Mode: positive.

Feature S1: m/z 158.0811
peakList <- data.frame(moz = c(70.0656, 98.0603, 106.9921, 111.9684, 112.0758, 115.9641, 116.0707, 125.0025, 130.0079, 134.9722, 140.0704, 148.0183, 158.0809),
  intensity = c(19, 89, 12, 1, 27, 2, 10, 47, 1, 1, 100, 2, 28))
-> Likely formula C7H11NO3 ([M+H]+, ion C7H12NO3+). Observed at 1.6 min.
Peak assignments: 158.0809 C7H12NO3+ precursor | 140.0704 C7H10NO2+ | 116.0707 C5H10NO2+ | 112.0758 C6H10NO+ | 98.0603 C5H8NO+ | 70.0656 C4H8N+

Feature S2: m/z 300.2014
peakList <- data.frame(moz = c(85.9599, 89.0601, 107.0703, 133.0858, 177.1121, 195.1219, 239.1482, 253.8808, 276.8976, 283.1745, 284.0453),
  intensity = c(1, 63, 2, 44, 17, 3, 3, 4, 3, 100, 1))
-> C12H26O7, seen as [M+NH4]+; assigned to Hexaethylene glycol, OCCOCCOCCOCCOCCOCCO. Likely class: Organooxygen compounds. Observed at 2.4 min.
Possible structures for C12H26O7 [M+NH4]+ (probability): Hexaethylene glycol, OCCOCCOCCOCCOCCOCCO, p=94% | not listed, p=6%
Peak assignments: 283.1745 C12H27O7+ | 133.0858 C6H13O3+ (piece *CCOCCOCCO) | 89.0601 C4H9O2+ (piece *CCOCCO)

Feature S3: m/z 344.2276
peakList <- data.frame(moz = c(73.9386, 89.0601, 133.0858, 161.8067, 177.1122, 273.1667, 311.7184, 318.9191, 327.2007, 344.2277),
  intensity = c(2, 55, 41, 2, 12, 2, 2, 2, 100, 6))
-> C14H30O8, seen as [M+NH4]+; assigned to heptaethylene glycol, OCCOCCOCCOCCOCCOCCOCCO. Likely class: Organooxygen compounds. Observed at 3.7 min.
Possible structures for C14H30O8 [M+NH4]+ (probability): heptaethylene glycol, OCCOCCOCCOCCOCCOCCOCCO, p=93% | not listed, p=7%
Peak assignments: 344.2277 C14H34NO8+ precursor | 327.2007 C14H31O8+ | 177.1122 C8H17O4+ (piece *CCOCCOCCOCCO) | 133.0858 C6H13O3+ (piece *CCOCCOCCO) | 89.0601 C4H9O2+ (piece *CCOCCO)

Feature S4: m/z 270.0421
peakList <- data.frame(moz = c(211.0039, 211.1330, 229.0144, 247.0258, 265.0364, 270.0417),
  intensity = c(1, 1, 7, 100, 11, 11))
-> Unassigned. Observed at 6.5 min.

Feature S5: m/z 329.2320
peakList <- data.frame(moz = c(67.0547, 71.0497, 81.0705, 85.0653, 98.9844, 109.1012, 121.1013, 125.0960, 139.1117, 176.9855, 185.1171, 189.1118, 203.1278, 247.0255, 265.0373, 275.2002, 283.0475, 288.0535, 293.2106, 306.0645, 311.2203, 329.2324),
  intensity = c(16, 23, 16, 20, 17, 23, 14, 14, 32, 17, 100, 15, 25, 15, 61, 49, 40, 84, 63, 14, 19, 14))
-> Composition C18H33O5+; not identified further. Another ion of the same compound would help confirm this. Observed at 7.8 min.
Peak assignments: 329.2324 C18H33O5+ precursor | 293.2106 C18H29O3+ | 275.2002 C18H27O2+ | 203.1278 C10H19O4+ | 189.1118 C9H17O4+ | 185.1171 C10H17O3+ | 139.1117 C9H15O+ | 125.0960 C8H13O+ | 121.1013 C9H13+ | 109.1012 C8H13+ | 85.0653 C5H9O+ | 81.0705 C6H9+ | 71.0497 C4H7O+ | 67.0547 C5H7+

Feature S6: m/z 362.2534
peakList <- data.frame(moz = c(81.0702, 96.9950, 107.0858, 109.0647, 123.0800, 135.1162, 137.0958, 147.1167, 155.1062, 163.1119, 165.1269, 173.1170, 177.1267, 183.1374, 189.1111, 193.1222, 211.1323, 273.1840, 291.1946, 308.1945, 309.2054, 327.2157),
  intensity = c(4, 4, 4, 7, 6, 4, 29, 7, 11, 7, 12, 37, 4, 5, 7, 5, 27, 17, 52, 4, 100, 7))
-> Likely formula C18H32O6 ([M+NH4]+, ion C18H36NO6+). Observed at 8.0 min.
Peak assignments: 327.2157 C18H31O5+ | 309.2054 C18H29O4+ | 291.1946 C18H27O3+ | 273.1840 C18H25O2+ | 193.1222 C12H17O2+ | 189.1111 C9H17O4+ | 183.1374 C11H19O2+ | 177.1267 C12H17O+ | 173.1170 C9H17O3+ | 165.1269 C11H17O+ | 163.1119 C11H15O+ | 155.1062 C9H15O2+ | 147.1167 C11H15+ | 137.0958 C9H13O+ | 135.1162 C10H15+ | 123.0800 C8H11O+ | 109.0647 C7H9O+ | 107.0858 C8H11+ | 81.0702 C6H9+

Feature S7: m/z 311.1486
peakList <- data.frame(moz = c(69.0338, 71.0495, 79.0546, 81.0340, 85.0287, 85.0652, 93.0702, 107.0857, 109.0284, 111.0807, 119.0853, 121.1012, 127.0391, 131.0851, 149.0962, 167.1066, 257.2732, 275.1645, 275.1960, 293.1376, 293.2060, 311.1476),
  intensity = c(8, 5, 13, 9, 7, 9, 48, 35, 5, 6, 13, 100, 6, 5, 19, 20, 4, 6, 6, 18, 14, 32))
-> Composition C16H23O6+; not identified further. Observed at 8.2 min.
Peak assignments: 311.1476 C16H23O6+ precursor | 293.1376 C16H21O5+ | 167.1066 C10H15O2+ | 149.0962 C10H13O+ | 131.0851 C10H11+ | 127.0391 C6H7O3+ | 121.1012 C9H13+ | 119.0853 C9H11+ | 111.0807 C7H11O+ | 109.0284 C6H5O2+ | 107.0857 C8H11+ | 93.0702 C7H9+ | 85.0652 C5H9O+ | 85.0287 C4H5O2+ | 81.0340 C5H5O+ | 79.0546 C6H7+ | 71.0495 C4H7O+ | 69.0338 C4H5O+

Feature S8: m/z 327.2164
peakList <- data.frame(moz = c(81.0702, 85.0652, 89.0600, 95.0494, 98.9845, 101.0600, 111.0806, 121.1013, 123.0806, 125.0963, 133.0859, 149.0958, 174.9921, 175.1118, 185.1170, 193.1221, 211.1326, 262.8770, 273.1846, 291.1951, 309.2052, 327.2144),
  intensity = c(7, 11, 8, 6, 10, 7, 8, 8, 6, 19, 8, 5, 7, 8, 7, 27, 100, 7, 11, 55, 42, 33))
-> Best ion formula, uncertain: C18H31O5+. Observed at 8.3 min.
Peak assignments: 327.2144 C18H31O5+ precursor | 309.2052 C18H29O4+ | 291.1951 C18H27O3+ | 273.1846 C18H25O2+ | 211.1326 C12H19O3+ | 193.1221 C12H17O2+ | 185.1170 C10H17O3+ | 175.1118 C12H15O+ | 149.0958 C10H13O+ | 125.0963 C8H13O+ | 123.0806 C8H11O+ | 121.1013 C9H13+ | 111.0806 C7H11O+ | 101.0600 C5H9O2+ | 95.0494 C6H7O+ | 85.0652 C5H9O+ | 81.0702 C6H9+

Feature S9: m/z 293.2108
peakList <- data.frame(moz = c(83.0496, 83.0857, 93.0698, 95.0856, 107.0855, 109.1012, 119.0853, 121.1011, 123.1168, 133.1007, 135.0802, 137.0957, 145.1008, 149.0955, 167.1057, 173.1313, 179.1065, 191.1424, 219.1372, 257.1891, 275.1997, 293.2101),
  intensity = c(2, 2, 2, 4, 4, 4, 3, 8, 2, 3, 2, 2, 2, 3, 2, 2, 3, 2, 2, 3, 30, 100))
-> Composition C18H29O3+; not identified further. Observed at 9.1 min.
Peak assignments: 293.2101 C18H29O3+ precursor | 275.1997 C18H27O2+ | 257.1891 C18H25O+ | 219.1372 C14H19O2+ | 191.1424 C13H19O+ | 179.1065 C11H15O2+ | 167.1057 C10H15O2+ | 149.0955 C10H13O+ | 145.1008 C11H13+ | 137.0957 C9H13O+ | 135.0802 C9H11O+ | 133.1007 C10H13+ | 123.1168 C9H15+ | 121.1011 C9H13+ | 119.0853 C9H11+ | 109.1012 C8H13+ | 107.0855 C8H11+ | 95.0856 C7H11+ | 93.0698 C7H9+ | 83.0857 C6H11+ | 83.0496 C5H7O+

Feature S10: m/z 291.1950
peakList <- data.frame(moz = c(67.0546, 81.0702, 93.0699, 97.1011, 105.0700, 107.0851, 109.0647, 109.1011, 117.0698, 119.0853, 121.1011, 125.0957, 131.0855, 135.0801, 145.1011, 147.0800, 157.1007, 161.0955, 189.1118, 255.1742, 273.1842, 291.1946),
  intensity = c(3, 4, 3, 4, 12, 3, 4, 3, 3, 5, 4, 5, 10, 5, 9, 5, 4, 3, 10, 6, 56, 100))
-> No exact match. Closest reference: FA 18:2;O3 ([M+H-2H2O]+ 293.2111), shifted by -2.0157 (-H2). (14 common, 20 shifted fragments) That gives C18H27O3+. The link is tentative. Observed at 9.2 min.
Peak assignments: 291.1946 C18H27O3+ precursor | 273.1842 C18H25O2+ | 255.1742 C18H23O+ | 161.0955 C11H13O+ | 157.1007 C12H13+ | 147.0800 C10H11O+ | 145.1011 C11H13+ | 135.0801 C9H11O+ | 131.0855 C10H11+ | 125.0957 C8H13O+ | 121.1011 C9H13+ | 119.0853 C9H11+ | 117.0698 C9H9+ | 109.1011 C8H13+ | 109.0647 C7H9O+ | 107.0851 C8H11+ | 105.0700 C8H9+ | 97.1011 C7H13+ | 93.0699 C7H9+ | 81.0702 C6H9+ | 67.0546 C5H7+

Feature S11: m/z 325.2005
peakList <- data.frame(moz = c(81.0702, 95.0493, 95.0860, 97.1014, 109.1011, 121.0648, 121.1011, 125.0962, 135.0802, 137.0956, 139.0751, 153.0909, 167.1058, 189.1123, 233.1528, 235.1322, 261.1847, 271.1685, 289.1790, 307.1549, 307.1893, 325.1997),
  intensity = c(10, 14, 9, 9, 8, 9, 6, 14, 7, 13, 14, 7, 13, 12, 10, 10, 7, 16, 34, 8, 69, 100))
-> Composition C18H29O5+; not identified further. Observed at 9.3 min.
Peak assignments: 325.1997 C18H29O5+ precursor | 307.1893 C18H27O4+ | 289.1790 C18H25O3+ | 271.1685 C18H23O2+ | 261.1847 C17H25O2+ | 235.1322 C14H19O3+ | 233.1528 C15H21O2+ | 189.1123 C9H17O4+ | 167.1058 C10H15O2+ | 153.0909 C9H13O2+ | 139.0751 C8H11O2+ | 137.0956 C9H13O+ | 135.0802 C9H11O+ | 125.0962 C8H13O+ | 121.1011 C9H13+ | 121.0648 C8H9O+ | 109.1011 C8H13+ | 97.1014 C7H13+ | 95.0860 C7H11+ | 95.0493 C6H7O+ | 81.0702 C6H9+

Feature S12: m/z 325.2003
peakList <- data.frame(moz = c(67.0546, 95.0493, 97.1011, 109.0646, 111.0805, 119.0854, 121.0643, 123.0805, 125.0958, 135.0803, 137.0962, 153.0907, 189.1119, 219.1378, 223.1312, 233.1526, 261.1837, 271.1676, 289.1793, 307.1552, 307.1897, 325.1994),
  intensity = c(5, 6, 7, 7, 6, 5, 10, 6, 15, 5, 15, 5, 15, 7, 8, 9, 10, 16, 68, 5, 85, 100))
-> Composition C18H29O5+; not identified further. Observed at 9.4 min.
Peak assignments: 325.1994 C18H29O5+ precursor | 307.1897 C18H27O4+ | 289.1793 C18H25O3+ | 233.1526 C15H21O2+ | 219.1378 C14H19O2+ | 189.1119 C9H17O4+ | 153.0907 C9H13O2+ | 137.0962 C9H13O+ | 135.0803 C9H11O+ | 125.0958 C8H13O+ | 123.0805 C8H11O+ | 121.0643 C8H9O+ | 119.0854 C9H11+ | 111.0805 C7H11O+ | 109.0646 C7H9O+ | 97.1011 C7H13+ | 95.0493 C6H7O+ | 67.0546 C5H7+

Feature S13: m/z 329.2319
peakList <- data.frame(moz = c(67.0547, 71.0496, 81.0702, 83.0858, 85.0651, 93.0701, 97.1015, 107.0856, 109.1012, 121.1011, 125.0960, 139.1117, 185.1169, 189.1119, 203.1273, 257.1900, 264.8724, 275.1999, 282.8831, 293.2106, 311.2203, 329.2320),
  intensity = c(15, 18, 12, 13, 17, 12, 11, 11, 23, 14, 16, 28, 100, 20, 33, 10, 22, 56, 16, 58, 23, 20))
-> Composition C18H33O5+; not identified further. Observed at 9.5 min.
Peak assignments: 329.2320 C18H33O5+ precursor | 293.2106 C18H29O3+ | 275.1999 C18H27O2+ | 257.1900 C18H25O+ | 203.1273 C10H19O4+ | 189.1119 C9H17O4+ | 185.1169 C10H17O3+ | 139.1117 C9H15O+ | 125.0960 C8H13O+ | 121.1011 C9H13+ | 109.1012 C8H13+ | 107.0856 C8H11+ | 97.1015 C7H13+ | 93.0701 C7H9+ | 85.0651 C5H9O+ | 83.0858 C6H11+ | 81.0702 C6H9+ | 71.0496 C4H7O+ | 67.0547 C5H7+

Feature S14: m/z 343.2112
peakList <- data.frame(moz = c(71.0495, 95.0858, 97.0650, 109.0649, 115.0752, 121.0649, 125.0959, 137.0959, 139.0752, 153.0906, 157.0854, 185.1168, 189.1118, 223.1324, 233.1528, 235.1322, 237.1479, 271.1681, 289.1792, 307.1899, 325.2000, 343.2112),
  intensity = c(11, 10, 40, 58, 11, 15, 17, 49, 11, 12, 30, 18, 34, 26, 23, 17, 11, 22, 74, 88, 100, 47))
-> Composition C18H31O6+; not identified further. Observed at 9.5 min.
Peak assignments: 343.2112 C18H31O6+ precursor | 325.2000 C18H29O5+ | 307.1899 C18H27O4+ | 289.1792 C18H25O3+ | 237.1479 C14H21O3+ | 233.1528 C15H21O2+ | 223.1324 C13H19O3+ | 189.1118 C9H17O4+ | 185.1168 C10H17O3+ | 157.0854 C8H13O3+ | 153.0906 C9H13O2+ | 139.0752 C8H11O2+ | 137.0959 C9H13O+ | 125.0959 C8H13O+ | 121.0649 C8H9O+ | 115.0752 C6H11O2+ | 109.0649 C7H9O+ | 97.0650 C6H9O+ | 95.0858 C7H11+ | 71.0495 C4H7O+

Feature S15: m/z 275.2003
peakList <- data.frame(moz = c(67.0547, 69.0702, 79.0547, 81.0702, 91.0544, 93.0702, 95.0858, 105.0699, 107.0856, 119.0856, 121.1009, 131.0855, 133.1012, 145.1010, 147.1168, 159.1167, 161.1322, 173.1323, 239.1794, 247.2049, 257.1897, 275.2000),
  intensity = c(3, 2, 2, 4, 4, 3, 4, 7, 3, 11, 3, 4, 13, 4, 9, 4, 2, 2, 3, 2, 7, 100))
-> Composition C18H27O2+; not identified further. Likely class: Fatty Acyls. Observed at 9.5 min.
Peak assignments: 275.2000 C18H27O2+ precursor | 257.1897 C18H25O+ | 247.2049 C17H27O+ | 239.1794 C18H23+ | 173.1323 C13H17+ | 161.1322 C12H17+ | 159.1167 C12H15+ | 147.1168 C11H15+ | 145.1010 C11H13+ | 133.1012 C10H13+ | 131.0855 C10H11+ | 121.1009 C9H13+ | 119.0856 C9H11+ | 107.0856 C8H11+ | 105.0699 C8H9+ | 95.0858 C7H11+ | 93.0702 C7H9+ | 91.0544 C7H7+ | 81.0702 C6H9+ | 79.0547 C6H7+ | 69.0702 C5H9+ | 67.0547 C5H7+

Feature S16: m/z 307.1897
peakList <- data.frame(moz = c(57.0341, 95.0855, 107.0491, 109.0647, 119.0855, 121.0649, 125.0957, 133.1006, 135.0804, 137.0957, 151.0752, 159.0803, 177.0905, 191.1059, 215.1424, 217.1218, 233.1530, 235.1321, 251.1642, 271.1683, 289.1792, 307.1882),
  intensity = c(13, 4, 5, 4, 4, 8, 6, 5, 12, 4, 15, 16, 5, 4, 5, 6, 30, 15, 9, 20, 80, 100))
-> No confident match or formula. Observed at 9.5 min.

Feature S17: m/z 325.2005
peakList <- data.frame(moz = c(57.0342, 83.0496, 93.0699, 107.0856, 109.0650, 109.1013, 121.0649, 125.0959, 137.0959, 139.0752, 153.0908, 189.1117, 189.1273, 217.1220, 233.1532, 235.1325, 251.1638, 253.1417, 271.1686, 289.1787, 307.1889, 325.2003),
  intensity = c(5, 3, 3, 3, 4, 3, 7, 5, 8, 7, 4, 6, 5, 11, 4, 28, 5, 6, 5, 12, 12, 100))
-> Composition C18H29O5+; not identified further. Observed at 9.6 min.
Peak assignments: 325.2003 C18H29O5+ precursor | 289.1787 C18H25O3+ | 271.1686 C18H23O2+ | 251.1638 C15H23O3+ | 235.1325 C14H19O3+ | 233.1532 C15H21O2+ | 189.1273 C13H17O+ | 189.1117 C9H17O4+ | 153.0908 C9H13O2+ | 139.0752 C8H11O2+ | 137.0959 C9H13O+ | 125.0959 C8H13O+ | 121.0649 C8H9O+ | 109.1013 C8H13+ | 109.0650 C7H9O+ | 107.0856 C8H11+ | 93.0699 C7H9+ | 83.0496 C5H7O+ | 57.0342 C3H5O+

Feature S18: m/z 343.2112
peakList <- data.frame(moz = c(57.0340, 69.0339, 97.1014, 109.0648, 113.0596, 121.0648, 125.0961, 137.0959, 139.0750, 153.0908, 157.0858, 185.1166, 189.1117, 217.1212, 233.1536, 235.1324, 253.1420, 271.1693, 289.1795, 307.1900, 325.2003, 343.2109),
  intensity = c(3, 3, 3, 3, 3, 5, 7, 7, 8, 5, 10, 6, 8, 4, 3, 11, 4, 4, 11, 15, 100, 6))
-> Composition C18H31O6+; not identified further. Observed at 9.6 min.
Peak assignments: 343.2109 C18H31O6+ precursor | 325.2003 C18H29O5+ | 307.1900 C18H27O4+ | 289.1795 C18H25O3+ | 271.1693 C18H23O2+ | 189.1117 C9H17O4+ | 185.1166 C10H17O3+ | 157.0858 C8H13O3+ | 153.0908 C9H13O2+ | 139.0750 C8H11O2+ | 137.0959 C9H13O+ | 125.0961 C8H13O+ | 121.0648 C8H9O+

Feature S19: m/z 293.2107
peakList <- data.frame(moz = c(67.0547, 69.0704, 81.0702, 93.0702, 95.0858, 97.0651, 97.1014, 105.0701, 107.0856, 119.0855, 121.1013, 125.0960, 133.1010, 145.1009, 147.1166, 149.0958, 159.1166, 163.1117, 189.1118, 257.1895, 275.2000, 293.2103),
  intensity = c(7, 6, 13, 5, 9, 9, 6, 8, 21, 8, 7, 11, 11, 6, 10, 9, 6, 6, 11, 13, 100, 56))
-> Composition C18H29O3+; not identified further. Observed at 9.9 min.
Peak assignments: 293.2103 C18H29O3+ precursor | 275.2000 C18H27O2+ | 257.1895 C18H25O+ | 163.1117 C11H15O+ | 159.1166 C12H15+ | 149.0958 C10H13O+ | 147.1166 C11H15+ | 145.1009 C11H13+ | 133.1010 C10H13+ | 125.0960 C8H13O+ | 121.1013 C9H13+ | 119.0855 C9H11+ | 107.0856 C8H11+ | 105.0701 C8H9+ | 97.1014 C7H13+ | 97.0651 C6H9O+ | 95.0858 C7H11+ | 93.0702 C7H9+ | 81.0702 C6H9+ | 69.0704 C5H9+ | 67.0547 C5H7+

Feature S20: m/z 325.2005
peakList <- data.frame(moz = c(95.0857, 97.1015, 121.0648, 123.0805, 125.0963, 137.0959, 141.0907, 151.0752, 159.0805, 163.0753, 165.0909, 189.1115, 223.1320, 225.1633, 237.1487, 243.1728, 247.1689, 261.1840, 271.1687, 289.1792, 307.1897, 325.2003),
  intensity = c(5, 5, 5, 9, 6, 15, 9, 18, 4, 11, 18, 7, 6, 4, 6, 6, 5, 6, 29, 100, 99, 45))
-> Composition C18H29O5+; not identified further. Observed at 9.9 min.
Peak assignments: 325.2003 C18H29O5+ precursor | 307.1897 C18H27O4+ | 289.1792 C18H25O3+ | 271.1687 C18H23O2+ | 261.1840 C17H25O2+ | 247.1689 C16H23O2+ | 237.1487 C14H21O3+ | 223.1320 C13H19O3+ | 189.1115 C9H17O4+ | 165.0909 C10H13O2+ | 163.0753 C10H11O2+ | 151.0752 C9H11O2+ | 141.0907 C8H13O2+ | 137.0959 C9H13O+ | 125.0963 C8H13O+ | 123.0805 C8H11O+ | 121.0648 C8H9O+ | 97.1015 C7H13+ | 95.0857 C7H11+

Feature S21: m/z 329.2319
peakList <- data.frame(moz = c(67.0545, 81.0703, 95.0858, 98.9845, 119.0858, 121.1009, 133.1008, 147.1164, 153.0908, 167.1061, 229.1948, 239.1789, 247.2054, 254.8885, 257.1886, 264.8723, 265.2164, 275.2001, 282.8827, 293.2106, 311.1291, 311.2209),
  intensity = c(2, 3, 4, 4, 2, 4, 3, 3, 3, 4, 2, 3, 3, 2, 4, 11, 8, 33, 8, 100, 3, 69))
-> Composition C18H33O5+; not identified further. Likely class: Fatty Acyls. Observed at 10.0 min.
Peak assignments: 311.2209 C18H31O4+ | 293.2106 C18H29O3+ | 275.2001 C18H27O2+ | 265.2164 C17H29O2+ | 167.1061 C10H15O2+ | 121.1009 C9H13+

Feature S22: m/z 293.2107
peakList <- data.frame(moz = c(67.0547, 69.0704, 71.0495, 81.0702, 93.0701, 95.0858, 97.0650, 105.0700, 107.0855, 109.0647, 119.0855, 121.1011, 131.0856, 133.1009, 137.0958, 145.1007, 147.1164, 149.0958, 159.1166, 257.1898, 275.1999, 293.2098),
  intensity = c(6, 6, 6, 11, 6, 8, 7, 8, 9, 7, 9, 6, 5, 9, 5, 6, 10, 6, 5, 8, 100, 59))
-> Composition C18H29O3+; not identified further. Observed at 10.0 min.
Peak assignments: 293.2098 C18H29O3+ precursor | 275.1999 C18H27O2+ | 257.1898 C18H25O+ | 159.1166 C12H15+ | 149.0958 C10H13O+ | 147.1164 C11H15+ | 145.1007 C11H13+ | 137.0958 C9H13O+ | 133.1009 C10H13+ | 131.0856 C10H11+ | 121.1011 C9H13+ | 119.0855 C9H11+ | 109.0647 C7H9O+ | 107.0855 C8H11+ | 105.0700 C8H9+ | 97.0650 C6H9O+ | 95.0858 C7H11+ | 93.0701 C7H9+ | 81.0702 C6H9+ | 71.0495 C4H7O+ | 69.0704 C5H9+ | 67.0547 C5H7+

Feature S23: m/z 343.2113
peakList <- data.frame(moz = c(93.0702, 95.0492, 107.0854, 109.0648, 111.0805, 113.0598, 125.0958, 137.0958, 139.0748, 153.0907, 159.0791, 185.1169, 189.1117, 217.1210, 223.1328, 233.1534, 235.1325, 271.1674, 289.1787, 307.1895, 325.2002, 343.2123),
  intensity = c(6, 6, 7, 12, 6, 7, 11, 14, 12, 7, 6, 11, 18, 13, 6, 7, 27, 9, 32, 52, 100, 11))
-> Composition C18H31O6+; not identified further. Observed at 10.1 min.
Peak assignments: 343.2123 C18H31O6+ precursor | 325.2002 C18H29O5+ | 307.1895 C18H27O4+ | 289.1787 C18H25O3+ | 233.1534 C15H21O2+ | 223.1328 C13H19O3+ | 189.1117 C9H17O4+ | 185.1169 C10H17O3+ | 153.0907 C9H13O2+ | 139.0748 C8H11O2+ | 137.0958 C9H13O+ | 125.0958 C8H13O+ | 113.0598 C6H9O2+ | 111.0805 C7H11O+ | 109.0648 C7H9O+ | 107.0854 C8H11+ | 95.0492 C6H7O+ | 93.0702 C7H9+

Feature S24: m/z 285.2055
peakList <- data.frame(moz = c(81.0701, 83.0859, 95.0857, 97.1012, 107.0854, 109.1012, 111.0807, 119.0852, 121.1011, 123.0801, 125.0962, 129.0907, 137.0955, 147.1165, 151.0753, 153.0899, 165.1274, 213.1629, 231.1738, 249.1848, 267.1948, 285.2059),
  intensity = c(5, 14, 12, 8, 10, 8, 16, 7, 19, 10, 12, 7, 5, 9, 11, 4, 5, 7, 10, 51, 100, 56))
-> Composition C16H29O4+; not identified further. Observed at 10.2 min.
Peak assignments: 285.2059 C16H29O4+ precursor | 267.1948 C16H27O3+ | 249.1848 C16H25O2+ | 231.1738 C16H23O+ | 213.1629 C16H21+ | 165.1274 C11H17O+ | 151.0753 C9H11O2+ | 147.1165 C11H15+ | 137.0955 C9H13O+ | 129.0907 C7H13O2+ | 125.0962 C8H13O+ | 123.0801 C8H11O+ | 121.1011 C9H13+ | 119.0852 C9H11+ | 111.0807 C7H11O+ | 109.1012 C8H13+ | 107.0854 C8H11+ | 97.1012 C7H13+ | 95.0857 C7H11+ | 83.0859 C6H11+ | 81.0701 C6H9+

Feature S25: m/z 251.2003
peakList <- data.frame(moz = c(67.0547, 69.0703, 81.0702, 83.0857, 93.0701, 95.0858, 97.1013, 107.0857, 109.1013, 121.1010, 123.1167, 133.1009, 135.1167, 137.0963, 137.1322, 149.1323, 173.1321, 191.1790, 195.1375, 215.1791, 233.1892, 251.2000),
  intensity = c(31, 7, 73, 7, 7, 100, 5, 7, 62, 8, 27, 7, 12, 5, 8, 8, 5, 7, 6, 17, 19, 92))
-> Composition C16H27O2+; not identified further. Likely class: Fatty Acyls. Observed at 10.4 min.
Peak assignments: 251.2000 C16H27O2+ precursor | 233.1892 C16H25O+ | 215.1791 C16H23+ | 195.1375 C12H19O2+ | 191.1790 C14H23+ | 173.1321 C13H17+ | 149.1323 C11H17+ | 137.1322 C10H17+ | 137.0963 C9H13O+ | 135.1167 C10H15+ | 133.1009 C10H13+ | 123.1167 C9H15+ | 121.1010 C9H13+ | 109.1013 C8H13+ | 107.0857 C8H11+ | 97.1013 C7H13+ | 95.0858 C7H11+ | 93.0701 C7H9+ | 83.0857 C6H11+ | 81.0702 C6H9+ | 69.0703 C5H9+ | 67.0547 C5H7+

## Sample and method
Organism or sample type: Solanum cladotrichum
Acquired on: Q Exactive Plus
Preparation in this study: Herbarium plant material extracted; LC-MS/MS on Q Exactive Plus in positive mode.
Material: herbarium plant specimen
Method: positive mode, Q Exactive Plus
Title: RFA Herbarium Solanum samples 2018
Repository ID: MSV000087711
